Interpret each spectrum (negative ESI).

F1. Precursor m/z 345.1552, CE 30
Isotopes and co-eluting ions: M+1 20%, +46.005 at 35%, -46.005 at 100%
BIG PEAKS (over 30%): 59.0138 [C2H3O2-], 345.1554 [precursor]
MID-SIZE PEAKS (10 to 30%): 57.0346 [C3H5O-], 63.9830, 87.0089 [C3H3O3-], 97.0663 [C6H9O-], 113.0609 [C6H9O2-]
Interpretation: Ion formula C16H25O8-; adduct and structure open. Confidence 0.97. RT 11.8 min.

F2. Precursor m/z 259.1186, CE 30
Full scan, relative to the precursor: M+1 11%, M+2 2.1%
BIG PEAKS (over 30%): 59.0140 [C2H3O2-], 87.0088 [C3H3O3-], 99.0453 [C5H7O2-], 259.1198 [precursor]
MID-SIZE PEAKS (10 to 30%): 57.0346 [C3H5O-], 85.0295 [C4H5O2-], 111.0816 [C7H11O-], 143.0356 [C6H7O4-], 143.0710 [C7H11O3-]
Interpretation: Ion formula C12H19O6-; adduct and structure open. Confidence 1.00. RT 11.8 min.

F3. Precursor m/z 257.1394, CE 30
BIG PEAKS (over 30%): 59.0140 [C2H3O2-], 87.0090 [C3H3O3-], 153.0919 [C9H13O2-], 257.1402 [precursor]
MID-SIZE PEAKS (10 to 30%): 191.1709, 199.9537, 213.1150
Interpretation: Ion formula C13H21O5-; adduct and structure open. Confidence 0.98. RT 11.8 min.

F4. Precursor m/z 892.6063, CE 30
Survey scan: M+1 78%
BIG PEAKS (over 30%): 141.0167, 301.2173 [C20H29O2-], 309.2804 [C20H37O2-]
MID-SIZE PEAKS (10 to 30%): 257.2282 [C19H29-], 818.5711 [C47H81NO8P- (loss of C3H6O2)]
SMALL PEAKS (up to 10%): 168.0433 [C4H11NO4P-], 224.0691 [C7H15NO5P-], 263.2968, 302.2201, 352.1015, 534.3566 [C27H53NO7P-], 552.9844, 603.9127
Interpretation: Lipid: PC 20:1_20:5 (C48H84NO8P, [M+CH3COO]-). Double-bond positions are not determined. RT 11.8 min.

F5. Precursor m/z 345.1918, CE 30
BIG PEAKS (over 30%): 59.0138 [C2H3O2-]
MID-SIZE PEAKS (10 to 30%): 57.0346 [C3H5O-], 87.0088 [C3H3O3-], 113.0610 [C6H9O2-]
Interpretation: Ion formula C17H29O7-; adduct and structure open. Confidence 0.98. RT 11.8 min.

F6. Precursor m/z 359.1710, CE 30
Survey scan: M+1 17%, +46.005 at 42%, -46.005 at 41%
BIG PEAKS (over 30%): 59.0139 [C2H3O2-]
MID-SIZE PEAKS (10 to 30%): 61.9211, 71.0143 [C3H3O2-], 87.0091 [C3H3O3-], 183.9207
SMALL PEAKS (up to 10%): 54.9513, 90.0677, 97.9659
Interpretation: Ion formula C17H27O8-; adduct and structure open. Confidence 0.91. RT 11.8 min.

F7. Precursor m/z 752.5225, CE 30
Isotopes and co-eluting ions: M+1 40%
BIG PEAKS (over 30%): 269.2489 [C17H33O2-], 303.2335 [C20H31O2-]
MID-SIZE PEAKS (10 to 30%): 267.2338 [C17H31O2-], 752.5219 [precursor]
SMALL PEAKS (up to 10%): 165.0669, 215.8413, 305.2495 [C20H33O2-], 384.3080, 629.8063
Interpretation: Best ion formula, uncertain: C42H75NO8P-. RT 11.8 min.

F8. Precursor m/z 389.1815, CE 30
BIG PEAKS (over 30%): 59.0139 [C2H3O2-]
SMALL PEAKS (up to 10%): 57.0348 [C3H5O-], 87.0091 [C3H3O3-], 204.7921, 324.1664, 329.1616 [C16H25O7- (loss of C2H4O2)]
Interpretation: Ion formula C18H29O9-; adduct and structure open. Confidence 0.99. RT 11.8 min.

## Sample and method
Organism or sample type: Caenorhabditis elegans
MS platform: Thermo Orbitrap ID-X Tribrid
Run details: time: day 1 adult; genotype: osm-8(dr170) mutant; method: negative mode lipidomics, C18; medium: NGM plates with OP50, 51 mM NaCl; material: whole worms (day 1 adults); sample source: C.Elegans tissue
Title: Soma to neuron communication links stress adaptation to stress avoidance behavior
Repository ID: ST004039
